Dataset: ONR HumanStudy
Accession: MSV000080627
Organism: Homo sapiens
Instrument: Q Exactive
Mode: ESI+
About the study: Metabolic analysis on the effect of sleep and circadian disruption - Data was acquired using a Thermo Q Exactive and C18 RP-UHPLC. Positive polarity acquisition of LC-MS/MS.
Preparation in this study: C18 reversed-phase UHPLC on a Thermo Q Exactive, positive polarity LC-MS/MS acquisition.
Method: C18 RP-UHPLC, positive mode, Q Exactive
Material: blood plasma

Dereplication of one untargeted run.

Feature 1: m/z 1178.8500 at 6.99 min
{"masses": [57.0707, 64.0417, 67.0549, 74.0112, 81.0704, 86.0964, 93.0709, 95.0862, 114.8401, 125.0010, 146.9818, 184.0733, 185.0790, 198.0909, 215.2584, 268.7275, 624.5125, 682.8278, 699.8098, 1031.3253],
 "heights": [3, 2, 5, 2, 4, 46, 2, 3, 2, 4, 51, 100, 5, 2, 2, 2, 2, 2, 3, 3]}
Unknown.

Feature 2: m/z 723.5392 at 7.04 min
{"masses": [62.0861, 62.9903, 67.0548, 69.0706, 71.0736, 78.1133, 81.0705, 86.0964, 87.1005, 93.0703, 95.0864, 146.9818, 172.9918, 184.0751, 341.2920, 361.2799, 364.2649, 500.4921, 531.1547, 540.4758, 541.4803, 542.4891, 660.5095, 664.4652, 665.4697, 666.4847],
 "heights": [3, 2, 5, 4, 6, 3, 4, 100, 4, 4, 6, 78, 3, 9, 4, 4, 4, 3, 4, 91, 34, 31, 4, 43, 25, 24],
 "assignment": ["", "", "C5H7+", "", "", "", "", "C5H12N+", "", "", "C7H11+", "C2H5NaO4P+", "", "C12H10NO+", "", "", "", "", "", "", "", "C34H65NNaO2+", "", "C36H68NNaO6P+", "", "C36H70NNaO6P+"]}
Likely formula C39H77N2O6P ([M+Na]+, ion C39H77N2NaO6P+). Class: Sphingolipids. Confidence 0.98.

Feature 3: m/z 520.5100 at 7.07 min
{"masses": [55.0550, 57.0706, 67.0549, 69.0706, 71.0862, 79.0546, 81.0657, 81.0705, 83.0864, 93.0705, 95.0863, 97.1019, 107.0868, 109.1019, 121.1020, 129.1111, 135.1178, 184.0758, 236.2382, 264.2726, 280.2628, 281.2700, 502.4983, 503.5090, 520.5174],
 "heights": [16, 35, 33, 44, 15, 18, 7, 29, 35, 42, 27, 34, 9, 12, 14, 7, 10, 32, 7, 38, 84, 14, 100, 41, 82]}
Unknown.

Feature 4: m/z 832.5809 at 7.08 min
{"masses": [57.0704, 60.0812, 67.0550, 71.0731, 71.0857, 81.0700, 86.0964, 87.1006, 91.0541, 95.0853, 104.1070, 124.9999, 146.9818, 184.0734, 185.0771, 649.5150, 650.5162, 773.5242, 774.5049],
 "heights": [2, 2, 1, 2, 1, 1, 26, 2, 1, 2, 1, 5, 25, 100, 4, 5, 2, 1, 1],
 "assignment": ["", "", "", "", "", "", "C5H12N+", "", "", "", "", "C2H6O4P+", "", "C5H15NO4P+", "", "", "", "", ""]}
Likely formula C48H82NO8P ([M+H]+, ion C48H83NO8P+). Class: Glycerophospholipids. Confidence 0.97.

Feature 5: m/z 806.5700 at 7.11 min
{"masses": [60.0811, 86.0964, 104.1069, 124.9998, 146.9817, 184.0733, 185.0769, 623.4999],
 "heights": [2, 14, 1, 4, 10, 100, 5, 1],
 "assignment": ["", "C5H12N+", "", "C2H6O4P+", "", "C5H15NO4P+", "", ""]}
[M+H]+ of PC 38:6, C46H80NO8P. Confidence 0.97.

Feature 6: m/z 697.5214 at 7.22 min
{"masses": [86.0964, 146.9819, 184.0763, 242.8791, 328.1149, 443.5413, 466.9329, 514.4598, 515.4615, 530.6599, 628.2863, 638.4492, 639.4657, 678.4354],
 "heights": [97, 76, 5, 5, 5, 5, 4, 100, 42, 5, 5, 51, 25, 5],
 "assignment": ["C5H12N+", "C2H5NaO4P+", "C12H10NO+", "", "", "", "", "", "", "", "", "C34H66NNaO6P+", "", ""]}
[M+Na]+ of SM 32:1;O2, C37H75N2O6P. Confidence 0.96.

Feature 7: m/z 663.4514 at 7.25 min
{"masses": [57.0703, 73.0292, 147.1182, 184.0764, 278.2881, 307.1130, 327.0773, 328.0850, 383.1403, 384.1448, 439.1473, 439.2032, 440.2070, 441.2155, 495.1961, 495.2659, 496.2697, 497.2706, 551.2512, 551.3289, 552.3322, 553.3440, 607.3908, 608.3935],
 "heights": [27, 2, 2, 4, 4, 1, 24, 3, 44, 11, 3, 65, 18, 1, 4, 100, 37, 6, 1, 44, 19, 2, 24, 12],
 "assignment": ["", "", "", "", "", "", "C18H16O4P+", "", "C22H24O4P+", "", "", "C26H32O4P+", "", "", "", "C30H40O4P+", "", "", "", "C34H48O4P+", "", "", "C38H56O4P+", ""]}
C42H63O4P, seen as [M+H]+. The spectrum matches Tris(2,4-di-tert-butylphenyl)phosphate, CC(C)(C)c1ccc(OP(=O)(Oc2ccc(C(C)(C)C)cc2C(C)(C)C)Oc2ccc(C(C)(C)C)cc2C(C)(C)C)c(C(C)(C)C)c1 (MSI level 2). No standard was run, so an isomer is possible. Belongs to Organic acids and derivatives / Organic phosphoric acids and derivatives.

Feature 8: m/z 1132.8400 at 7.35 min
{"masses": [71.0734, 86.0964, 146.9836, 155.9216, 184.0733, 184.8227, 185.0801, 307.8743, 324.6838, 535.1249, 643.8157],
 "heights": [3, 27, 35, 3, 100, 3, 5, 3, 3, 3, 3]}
No annotation.

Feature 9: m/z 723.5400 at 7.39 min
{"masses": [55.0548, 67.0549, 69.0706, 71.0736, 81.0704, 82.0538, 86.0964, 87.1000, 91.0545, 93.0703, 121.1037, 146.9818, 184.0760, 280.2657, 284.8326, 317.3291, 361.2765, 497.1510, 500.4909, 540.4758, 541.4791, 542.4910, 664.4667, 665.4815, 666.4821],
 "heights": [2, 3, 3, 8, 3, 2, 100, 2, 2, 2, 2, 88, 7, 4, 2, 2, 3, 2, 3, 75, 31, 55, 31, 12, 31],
 "assignment": ["", "", "", "", "", "", "C5H12N+", "", "", "", "", "C2H5NaO4P+", "C12H10NO+", "", "", "", "", "", "", "", "", "", "C36H68NNaO6P+", "", "C36H70NNaO6P+"]}
Likely formula C39H77N2O6P ([M+Na]+, ion C39H77N2NaO6P+). Class: Sphingolipids. Confidence 0.96.

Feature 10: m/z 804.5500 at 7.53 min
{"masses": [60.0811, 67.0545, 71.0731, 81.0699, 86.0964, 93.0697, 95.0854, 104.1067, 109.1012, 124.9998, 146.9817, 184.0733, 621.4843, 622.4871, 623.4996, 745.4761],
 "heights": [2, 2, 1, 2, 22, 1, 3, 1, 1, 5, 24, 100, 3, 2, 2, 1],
 "assignment": ["", "", "", "", "C5H12N+", "", "", "", "", "C2H6O4P+", "", "C5H15NO4P+", "", "", "", ""]}
[M+H]+ of PC 38:7, C46H78NO8P. Confidence 0.92.

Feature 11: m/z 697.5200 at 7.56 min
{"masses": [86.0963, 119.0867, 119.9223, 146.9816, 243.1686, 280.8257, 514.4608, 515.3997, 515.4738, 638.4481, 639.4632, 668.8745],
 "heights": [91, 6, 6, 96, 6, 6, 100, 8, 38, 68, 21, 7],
 "assignment": ["C5H12N+", "", "", "C2H5NaO4P+", "C10H24N2NaO3+", "", "", "C28H56N2O4P+", "", "C34H66NNaO6P+", "", ""]}
[M+Na]+ of SM 32:1;O2, C37H75N2O6P. Confidence 0.95.

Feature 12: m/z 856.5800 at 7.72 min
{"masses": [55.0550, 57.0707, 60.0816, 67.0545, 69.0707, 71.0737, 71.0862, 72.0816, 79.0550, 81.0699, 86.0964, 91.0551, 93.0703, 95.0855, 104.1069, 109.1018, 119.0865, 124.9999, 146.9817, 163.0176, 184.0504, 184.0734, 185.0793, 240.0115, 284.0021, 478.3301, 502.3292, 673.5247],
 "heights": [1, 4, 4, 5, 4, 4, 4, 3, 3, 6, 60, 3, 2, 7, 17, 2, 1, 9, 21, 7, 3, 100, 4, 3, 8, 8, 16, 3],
 "assignment": ["", "", "", "C5H7+", "C5H9+", "", "", "", "", "C6H9+", "C5H12N+", "", "", "C7H11+", "C5H14NO+", "", "", "C2H6O4P+", "", "", "", "C5H15NO4P+", "", "", "", "", "", ""]}
[M+H]+ of PC 42:9, C50H82NO8P. Confidence 0.93.
